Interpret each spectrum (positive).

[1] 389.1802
67.0545:8[C5H7+] 69.0702:6[C5H9+] 71.0858:10[C5H11+] 79.0543:10[C6H7+] 81.0700:15[C6H9+] 93.0699:23[C7H9+] 95.0855:6[C7H11+] 99.0804:13[C6H11O+] 107.0854:16[C8H11+] 121.1011:10[C9H13+] 135.1167:15[C10H15+] 149.1325:100[C11H17+] 150.1358:6 159.1169:7[C12H15+] 167.1430:12[C11H19O+] 177.1273:16[C12H17O+] 195.1379:18[C12H19O2+ (loss of C6H10O7)] 213.1485:9[C12H21O3+ (loss of C6H8O6)]
-> The ion is C18H29O9+. Elutes at 3.3 min.

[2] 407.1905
67.0545:7[C5H7+] 79.0543:9[C6H7+] 81.0699:13[C6H9+] 93.0698:22[C7H9+] 95.0854:8[C7H11+] 99.0803:11[C6H11O+] 107.0854:14[C8H11+] 113.0960:7[C7H13O+] 121.1011:9[C9H13+] 135.1167:19[C10H15+] 141.0181:7[C6H5O4+] 149.1325:100[C11H17+] 151.1117:8[C10H15O+] 167.1430:10[C11H19O+] 177.1273:19[C12H17O+] 195.1379:28[C12H19O2+] 213.1483:14[C12H21O3+ (loss of C6H10O7)] 215.1277:10[C11H19O4+ (loss of C7H12O6)]
-> The ion is C18H31O10+. Elutes at 3.3 min.

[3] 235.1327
55.0547:31[C4H7+ (loss of C10H12O3)] 97.1012:37[C7H13+ (loss of C7H6O3)] 105.0697:28[C8H9+ (loss of C6H10O3)] 107.0854:24[C8H11+ (loss of C6H8O3)] 119.0855:22[C9H11+ (loss of C5H8O3)] 125.0960:52[C8H13O+ (loss of C6H6O2)] 133.1011:24[C10H13+ (loss of C4H6O3)] 135.0804:55[C9H11O+ (loss of C5H8O2)] 147.1168:24[C11H15+ (loss of C3H4O3)] 157.1009:30[C12H13+ (loss of C2H6O3)] 171.1168:56[C13H15+ (loss of CH2O2 + H2O)] 175.1117:37[C12H15O+ (loss of C2H4O2)] 181.0856:23[C10H13O3+ (loss of C4H6)] 189.1273:85[C13H17O+ (loss of CH2O2)] 193.1219:23[C12H17O2+ (loss of C2H2O)] 199.1120:26[C14H15O+ (loss of 2 H2O)] 217.1224:88[C14H17O2+ (loss of H2O)] 235.1326:100[precursor]
-> The ion is C14H19O3+. Elutes at 3.3 min.

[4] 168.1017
67.0545:5[C5H7+ (loss of C4H7NO2)] 79.0544:5[C6H7+ (loss of C3H7NO2)] 81.0699:6[C6H9+ (loss of C3H5NO2)] 84.9597:7 93.0698:8[C7H9+ (loss of C2H5NO2)] 105.0698:5[C8H9+ (loss of CH5NO2)] 107.0855:15[C8H11+ (loss of CH3NO2)] 108.0807:100[C7H10N+ (loss of C2H4O2)] 109.0842:4 109.1011:8[C8H13+ (loss of CHNO2)] 114.0661:5 121.0647:30[C8H9O+ (loss of CH5NO)] 121.1011:5 122.0677:5 133.1011:10 141.1273:7 150.0911:5[C9H12NO+ (loss of H2O)] 168.1016:22[precursor]
-> The ion is C9H14NO2+. Elutes at 3.3 min.

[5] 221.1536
81.0699:39[C6H9+ (loss of C8H12O2)] 93.0698:43[C7H9+ (loss of C7H12O2)] 105.0335:40[C7H5O+ (loss of C7H16O)] 105.0698:62[C8H9+ (loss of C6H12O2)] 107.0855:36[C8H11+ (loss of C6H10O2)] 119.0854:71[C9H11+ (loss of C5H10O2)] 121.1012:32[C9H13+ (loss of C5H8O2)] 132.9692:33 133.1010:38[C10H13+ (loss of C4H8O2)] 147.0804:32[C10H11O+ (loss of C4H10O)] 149.9960:36 161.0962:34[C11H13O+ (loss of C3H8O)] 161.1324:100[C12H17+ (loss of C2H4O2)] 175.1479:36[C13H19+ (loss of CH2O2)] 194.0924:49 203.1089:35 203.1431:49[C14H19O+ (loss of H2O)] 221.1528:57[precursor]
-> The ion is C14H21O2+. Elutes at 3.3 min.

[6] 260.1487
61.0400:17 81.0700:17[C6H9+ (loss of C6H13NO5)] 93.0702:14[C7H9+ (loss of C5H13NO5)] 95.0853:22[C7H11+ (loss of C5H11NO5)] 109.1011:13[C8H13+ (loss of C4H9NO5)] 119.0854:38[C9H11+ (loss of C3H11NO5)] 121.1011:14[C9H13+ (loss of C3H9NO5)] 137.0961:31[C9H13O+ (loss of C3H9NO4)] 147.0808:19[C10H11O+ (loss of C2H11NO4)] 159.1168:13 161.0959:17[C11H13O+ (loss of CH9NO4)] 165.0910:37[C10H13O2+ (loss of C2H9NO3)] 179.1071:17[C11H15O2+ (loss of CH7NO3)] 183.1015:100[C10H15O3+ (loss of C2H7NO2)] 189.0907:19[C12H13O2+ (loss of H9NO3)] 205.1220:13 207.1011:22[C12H15O3+ (loss of 2 H2O + NH3)] 225.1111:16[C12H17O4+ (loss of H2O + NH3)]
-> Ion C12H22NO5+, likely [M+NH4]+ of C12H18O5; structure open. Elutes at 3.3 min.

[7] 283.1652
61.0400:14 83.0604:12[C4H7N2+] 84.0444:27[C4H6NO+ (loss of C10H17NO3)] 93.0699:17[C7H9+ (loss of C7H14N2O4)] 95.0855:25[C7H11+ (loss of C7H12N2O4)] 101.0709:12[C4H9N2O+ (loss of C10H14O3)] 109.1011:24[C8H13+ (loss of C6H10N2O4)] 119.0856:12[C9H11+ (loss of C5H12N2O4)] 129.0656:42[C5H9N2O2+ (loss of C9H14O2)] 130.0498:100[C5H8NO3+ (loss of C9H15NO)] 137.0960:61[C9H13O+ (loss of C5H10N2O3)] 147.0763:48[C5H11N2O3+ (loss of C9H12O)] 154.1226:18[C9H16NO+ (loss of C5H7NO3)] 219.1014:18[C13H15O3+ (loss of CH8N2O)] 237.1120:16[C13H17O4+ (loss of CH6N2)] 247.0962:22 247.1690:11 283.1650:17[precursor]
-> The ion is C14H23N2O4+. Class: Carboxylic acids and derivatives. Elutes at 3.4 min.

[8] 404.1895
57.0339:6[C3H5O+] 81.0699:5[C6H9+] 85.0285:13[C4H5O2+] 91.0540:6[C7H7+] 105.0700:8[C8H9+] 114.0662:5 119.0854:10[C9H11+] 131.0855:5[C10H11+] 133.1011:37[C10H13+] 137.0961:28[C9H13O+] 147.1168:62[C11H15+] 151.1118:14[C10H15O+] 175.1118:31[C12H15O+] 193.1223:100[C12H17O2+] 194.1261:6 211.1329:53[C12H19O3+ (loss of C6H11NO6)] 283.0853:9 301.0959:7
-> Ion C18H30NO9+, likely [M+NH4]+ of C18H26O9; structure open. Elutes at 3.4 min.

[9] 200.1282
55.0547:45[C4H7+ (loss of C6H11NO3)] 67.0545:9[C5H7+ (loss of C5H11NO3)] 69.0338:6[C4H5O+ (loss of C6H13NO2)] 69.0702:9[C5H9+ (loss of C5H9NO3)] 76.0395:100[C2H6NO2+ (loss of C8H12O)] 79.0543:5[C6H7+ (loss of C4H11NO3)] 81.0700:9[C6H9+ (loss of C4H9NO3)] 83.0856:26[C6H11+ (loss of C4H7NO3)] 95.0855:5[C7H11+ (loss of C3H7NO3)] 97.1012:90[C7H13+ (loss of C3H5NO3)] 98.1044:3 107.0855:9[C8H11+ (loss of C2H7NO3)] 112.1120:15 125.0960:46[C8H13O+ (loss of C2H5NO2)] 135.0077:3 154.1226:8[C9H16NO+ (loss of CH2O2)] 158.1175:5 200.1280:27[precursor]
-> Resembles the [M+H-H2O]+ spectrum of 3-hydroxynonanoyl glycine (CCCCCCC(O)CC(=O)NCC(=O)O, m/z 214.1438); the precursor differs by -CH2. That gives C10H18NO3+. The formula is firmer than the structure. Elutes at 3.4 min.

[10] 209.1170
67.0546:32[C5H7+ (loss of C7H10O3)] 79.0543:32[C6H7+ (loss of C6H10O3)] 81.0336:30[C5H5O+ (loss of C7H12O2)] 81.0700:48[C6H9+ (loss of C6H8O3)] 91.0541:25[C7H7+ (loss of C5H10O3)] 93.0699:30[C7H9+ (loss of C5H8O3)] 95.0490:35[C6H7O+ (loss of C6H10O2)] 107.0491:48[C7H7O+ (loss of C5H10O2)] 109.0647:64[C7H9O+ (loss of C5H8O2)] 119.0853:21[C9H11+ (loss of C3H6O3)] 121.1011:48[C9H13+ (loss of C3H4O3)] 131.0854:44[C10H11+ (loss of C2H6O3)] 145.1012:88[C11H13+ (loss of CH2O2 + H2O)] 149.0961:76[C10H13O+ (loss of C2H4O2)] 163.1117:73[C11H15O+ (loss of CH2O2)] 173.0960:63[C12H13O+ (loss of 2 H2O)] 191.1064:100[C12H15O2+ (loss of H2O)] 209.1166:95[precursor]
-> The ion is C12H17O3+. Elutes at 3.4 min.

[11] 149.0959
55.0183:6[C3H3O+ (loss of C7H10)] 67.0546:15[C5H7+ (loss of C5H6O)] 79.0544:50[C6H7+ (loss of C4H6O)] 81.0700:14[C6H9+ (loss of C4H4O)] 86.0601:33 91.0542:22[C7H7+ (loss of C3H6O)] 93.0699:76[C7H9+ (loss of C3H4O)] 95.0490:7[C6H7O+ (loss of C4H6)] 105.0333:12[C7H5O+ (loss of C3H8)] 105.0699:24[C8H9+ (loss of C2H4O)] 107.0491:7[C7H7O+ (loss of C3H6)] 107.0855:43[C8H11+ (loss of C2H2O)] 108.0443:14 121.0647:11[C8H9O+ (loss of C2H4)] 121.1011:52[C9H13+ (loss of CO)] 126.0549:20 131.0855:35[C10H11+ (loss of H2O)] 149.0962:100[precursor]
-> The ion is C10H13O+. Co-elutes with scan 10, which gives this ion as a fragment: possibly formed in the source. Elutes at 3.4 min.

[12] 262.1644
81.0699:9[C6H9+ (loss of C6H15NO5)] 107.0855:13[C8H11+ (loss of C4H13NO5)] 121.1011:59[C9H13+ (loss of C3H11NO5)] 122.1043:10 129.0545:31 131.0854:14[C10H11+ (loss of C2H13NO5)] 145.1012:9[C11H13+ (loss of CH11NO5)] 149.0961:38[C10H13O+ (loss of C2H11NO4)] 167.1066:99[C10H15O2+ (loss of C2H9NO3)] 168.1100:18 185.1171:68[C10H17O3+ (loss of C2H7NO2)] 186.1205:13 191.1066:33[C12H15O2+ (loss of H9NO3)] 209.1171:58[C12H17O3+ (loss of 2 H2O + NH3)] 210.1205:14 227.1277:100[C12H19O4+ (loss of H2O + NH3)] 228.1311:24 245.1360:9
-> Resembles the [M+NH4]+ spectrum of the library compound (CCCCCCC(C(=O)O)C(O)CC(=O)O, m/z 250.1649); the precursor differs by +C. That gives C12H20O5 ([M+NH4]+). Treat the relationship as a lead only. Elutes at 3.4 min.

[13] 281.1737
81.0699:28[C6H9+] 93.0699:28[C7H9+ (loss of C9H16O4)] 95.0855:100[C7H11+ (loss of C9H14O4)] 105.0699:23[C8H9+ (loss of C8H16O4)] 123.0806:23[C8H11O+ (loss of C8H14O3)] 131.0854:21[C10H11+ (loss of C6H14O4)] 134.0961:30 147.0803:24[C10H11O+ (loss of C6H14O3)] 148.1119:33 185.1325:25[C14H17+ (loss of C2H8O4)] 199.1480:28[C15H19+ (loss of CH6O4)] 217.0864:63 217.1202:25 217.1579:22[C15H21O+ (loss of CH2O2 + H2O)] 227.1429:27[C16H19O+ (loss of 3 H2O)] 245.1535:42[C16H21O2+ (loss of 2 H2O)] 263.1273:25 263.1630:50[C16H23O3+ (loss of H2O)]
-> The ion is C16H25O4+. Elutes at 3.4 min.
Chance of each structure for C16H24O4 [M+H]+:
- CC1CCCC=CC2CC(O)CC2C(O)C=CC(=O)O1, p=17%
- none of these, p=83%

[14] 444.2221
85.0285:6[C4H5O2+] 151.0754:100[C9H11O2+] 152.0788:4 175.0753:3 191.1428:3 229.1224:3 247.1327:31[C15H19O3+ (loss of C6H15NO6)] 265.1431:19[C15H21O4+ (loss of C6H13NO5)]
-> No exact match. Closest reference: a known compound, COc1c(CCC(=O)O)cccc1OC1OC(CO)C(O)C(O)C1O ([M+NH4]+ 376.1602), shifted by +68.0626 (+C5H8). So [M+NH4]+ of C21H30O9. Treat the relationship as a lead only. Elutes at 3.4 min.

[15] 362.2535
67.0545:27[C5H7+] 76.0395:100[C2H6NO2+] 81.0700:49[C6H9+] 93.0698:20[C7H9+] 95.0854:61[C7H11+] 107.0855:22[C8H11+] 109.1011:55[C8H13+] 121.1011:25[C9H13+] 123.1168:17[C9H15+] 133.1011:18[C10H13+] 135.1167:29[C10H15+] 180.1019:45[C10H14NO2+ (loss of C8H22O4)] 215.1796:25[C16H23+ (loss of C2H13NO6)] 233.1898:30[C16H25O+ (loss of C2H11NO5)] 251.2004:58[C16H27O2+ (loss of C2H9NO4)] 280.2265:18[C17H30NO2+ (loss of CH6O4)] 308.2213:26[C18H30NO3+ (loss of 3 H2O)] 326.2321:45[C18H32NO4+ (loss of 2 H2O)]
-> Ion C18H36NO6+, likely [M+H]+ of C18H35NO6; structure open. Class: Carboxylic acids and derivatives. Elutes at 3.4 min.
Chance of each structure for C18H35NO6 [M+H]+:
- O=C(O)CNC(=O)CCCCCCCC(O)C(O)CCCCCCO (in silico), p=16%
- none of these, p=84%

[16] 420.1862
67.0543:6[C5H7+] 81.0700:8[C6H9+] 95.0491:43[C6H7O+] 99.0440:36[C5H7O2+] 107.0854:8[C8H11+] 109.1012:56[C8H13+] 119.0854:7[C9H11+] 121.1011:30[C9H13+] 135.1166:11[C10H15+] 145.1011:13[C11H13+] 147.1169:7[C11H15+] 149.0963:14[C10H13O+] 163.1117:37[C11H15O+] 181.1222:42[C11H17O2+] 191.1065:69[C12H15O2+] 209.1172:77[C12H17O3+] 227.1278:100[C12H19O4+ (loss of C6H11NO6)] 228.1321:7
-> Ion C18H30NO10+, likely [M+NH4]+ of C18H26O10; structure open. Elutes at 3.4 min.

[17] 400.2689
60.0812:24[C3H10N+] 81.0699:16[C6H9+] 84.0808:13[C5H10N+] 85.0285:91[C4H5O2+] 95.0854:12[C7H11+] 102.0912:22[C5H12NO+] 105.0698:12[C8H9+] 114.0663:14 119.0854:20[C9H11+] 123.0804:9[C8H11O+] 133.1015:13[C10H13+] 144.1019:10[C7H14NO2+] 161.1323:19[C12H17+] 223.1299:16 225.1125:12[C12H17O4+ (loss of C9H21NO2)] 225.1465:67 320.1848:20[C18H26NO4+ (loss of C3H12O2)] 400.2695:100[precursor]
-> [M+H]+ of CAR 14:2;O2, C21H37NO6 (rule-based lipid annotation). Elutes at 3.5 min.

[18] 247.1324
61.0400:6 69.0702:7[C5H9+ (loss of C10H10O3)] 81.0700:7[C6H9+ (loss of C9H10O3)] 91.0542:9[C7H7+ (loss of C8H12O3)] 95.0854:6[C7H11+ (loss of C8H8O3)] 147.1169:6[C11H15+ (loss of C4H4O3)] 151.0753:100[C9H11O2+ (loss of C6H8O)] 153.1023:6 163.0025:13 170.0599:9 171.0636:26 187.1119:6[C13H15O+ (loss of C2H4O2)] 191.1062:7[C12H15O2+ (loss of C3H4O)] 201.1274:6[C14H17O+ (loss of CH2O2)] 203.1062:39[C13H15O2+ (loss of C2H4O)] 205.1215:8[C13H17O2+ (loss of C2H2O)] 229.1222:42[C15H17O2+ (loss of H2O)] 247.1330:31[precursor]
-> The ion is C15H19O3+. Class: Benzopyrans. Elutes at 3.5 min.

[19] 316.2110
60.0812:22[C3H10N+] 81.0701:30[C6H9+] 84.0809:32[C5H10N+] 85.0285:63[C4H5O2+] 85.1011:21[C6H13+] 86.0966:15[C5H12N+] 93.0698:21[C7H9+] 95.0855:60[C7H11+] 105.0696:16[C8H9+] 107.0858:16[C8H11+] 131.0853:19[C10H11+ (loss of C6H19NO5)] 133.1009:16[C10H13+ (loss of C6H17NO5)] 135.1168:26[C10H15+ (loss of C6H15NO5)] 149.0598:20[C9H9O2+ (loss of C7H21NO3)] 159.1170:15[C12H15+ (loss of C4H15NO5)] 297.2203:17 298.1537:24 316.2115:100[precursor]
-> CAR 9:1;O, C16H29NO5, [M+H]+; acylcarnitine by its class-specific fragments. Elutes at 3.5 min.

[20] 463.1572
61.0400:14 81.0699:4[C6H9+] 85.0283:5[C4H5O2+] 95.0489:4 95.0854:4 109.1011:10[C8H13+] 121.1011:6[C9H13+] 145.1011:5[C11H13+] 147.1168:7[C11H15+] 163.1115:8[C11H15O+] 191.1065:14[C12H15O2+] 199.0208:8[C6H8NaO6+] 209.1166:11[C12H17O3+] 227.1270:11[C12H19O4+] 233.1538:4 287.1248:100[C15H20NaO4+ (loss of C6H8O6)] 288.1279:8 463.1569:90[precursor]
-> Ion C21H28NaO10+, likely [M+Na]+ of C21H28O10; structure open. Elutes at 3.5 min.

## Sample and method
Source: Homo sapiens
Instrument: Q Exactive
Sample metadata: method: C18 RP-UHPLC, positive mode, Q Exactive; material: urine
Dataset: IIN - Seed Urine Data
